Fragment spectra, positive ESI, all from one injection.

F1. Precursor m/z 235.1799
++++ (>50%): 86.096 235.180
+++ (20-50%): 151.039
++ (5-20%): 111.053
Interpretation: Ion C14H23N2O+, likely [M+H]+ of C14H22N2O; structure open. Retention 3.2 min.
Assigned peaks: 235.180 C14H23N2O+ precursor; 86.096 C5H12N+

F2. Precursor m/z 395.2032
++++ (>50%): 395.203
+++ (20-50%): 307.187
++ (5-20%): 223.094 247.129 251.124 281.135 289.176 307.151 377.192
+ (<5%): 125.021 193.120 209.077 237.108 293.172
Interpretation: Ion C19H32NaO7+, likely [M+Na]+ of C19H32O7; structure open. Retention 5.0 min.
Assigned peaks: 395.203 C19H32NaO7+ precursor; 377.192 C19H30NaO6+ (loss of H2O); 307.187 C16H28NaO4+ (loss of C3H4O3); 307.151 C15H24NaO5+ (loss of C4H8O2); 293.172 C15H26NaO4+; 289.176 C16H26NaO3+; 281.135 C13H22NaO5+; 251.124 C12H20NaO4+; 247.129 C13H20NaO3+; 237.108 C11H18NaO4+; 223.094 C10H16NaO4+; 193.120 C10H18NaO2+; 125.021 C4H6NaO3+

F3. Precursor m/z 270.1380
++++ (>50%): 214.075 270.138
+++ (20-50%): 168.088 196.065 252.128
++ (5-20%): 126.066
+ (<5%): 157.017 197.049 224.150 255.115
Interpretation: Ion C11H20N5OS+, likely [M+H]+ of C11H19N5OS; structure open. Retention 6.2 min.
Assigned peaks: 270.138 C11H20N5OS+ precursor; 252.128 C11H18N5S+ (loss of H2O); 224.150 C10H18N5O+ (loss of CH2S); 214.075 C7H12N5OS+ (loss of C4H8); 196.065 C7H10N5S+ (loss of C4H10O); 168.088 C6H10N5O+; 157.017 C4H5N4OS+; 126.066 C5H8N3O+
Candidates for C11H19N5OS [M+H]+, with the chance of each: CS(=O)c1nc(NC2CC2)nc(NC(C)(C)C)n1: 0.49; none of these: 0.51

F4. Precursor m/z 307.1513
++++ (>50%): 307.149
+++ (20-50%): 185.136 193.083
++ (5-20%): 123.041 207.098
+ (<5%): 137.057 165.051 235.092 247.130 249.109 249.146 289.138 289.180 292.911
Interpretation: Ion C15H24NaO5+, likely [M+Na]+ of C15H24O5; structure open. Retention 6.7 min.
Assigned peaks: 307.149 C15H24NaO5+ precursor; 249.146 C13H22NaO3+ (loss of C2H2O2); 249.109 C12H18NaO4+ (loss of C3H6O); 247.130 C13H20NaO3+ (loss of C2H4O2); 207.098 C10H16NaO3+; 193.083 C9H14NaO3+; 165.051 C7H10NaO3+; 137.057 C6H10NaO2+; 123.041 C5H8NaO2+

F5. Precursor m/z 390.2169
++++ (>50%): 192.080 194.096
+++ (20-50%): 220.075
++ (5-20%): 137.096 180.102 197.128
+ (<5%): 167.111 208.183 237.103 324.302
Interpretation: Ion C24H28N3O2+, likely [M+H]+ of C24H27N3O2; structure open. Retention 6.8 min.
Assigned peaks: 220.075 C15H10NO+; 197.128 C10H17N2O2+; 194.096 C14H12N+; 192.080 C14H10N+; 180.102 C10H14NO2+; 137.096 C9H13O+

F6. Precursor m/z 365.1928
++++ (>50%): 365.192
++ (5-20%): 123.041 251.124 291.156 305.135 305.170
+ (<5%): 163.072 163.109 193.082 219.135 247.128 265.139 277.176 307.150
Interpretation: Ion C18H30NaO6+, likely [M+Na]+ of C18H30O6; structure open. Retention 7.1 min.
Assigned peaks: 365.192 C18H30NaO6+ precursor; 307.150 C15H24NaO5+ (loss of C3H6O); 305.170 C16H26NaO4+ (loss of C2H4O2); 305.135 C15H22NaO5+ (loss of C3H8O); 291.156 C15H24NaO4+ (loss of C3H6O2); 277.176 C15H26NaO3+ (loss of C3H4O3); 265.139 C13H22NaO4+; 251.124 C12H20NaO4+; 219.135 C12H20NaO2+; 193.082 C9H14NaO3+; 163.109 C9H16NaO+; 163.072 C8H12NaO2+; 123.041 C5H8NaO2+

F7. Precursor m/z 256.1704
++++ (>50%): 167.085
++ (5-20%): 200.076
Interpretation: Unassigned. Retention 7.5 min.

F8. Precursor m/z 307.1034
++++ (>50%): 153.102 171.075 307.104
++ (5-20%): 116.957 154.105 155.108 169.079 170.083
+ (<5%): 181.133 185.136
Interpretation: Unassigned. Retention 9.3 min.

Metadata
MS platform: LTQ Orbitrap Elite
Run type: standard
Material: sea spray aerosol on filter
Study: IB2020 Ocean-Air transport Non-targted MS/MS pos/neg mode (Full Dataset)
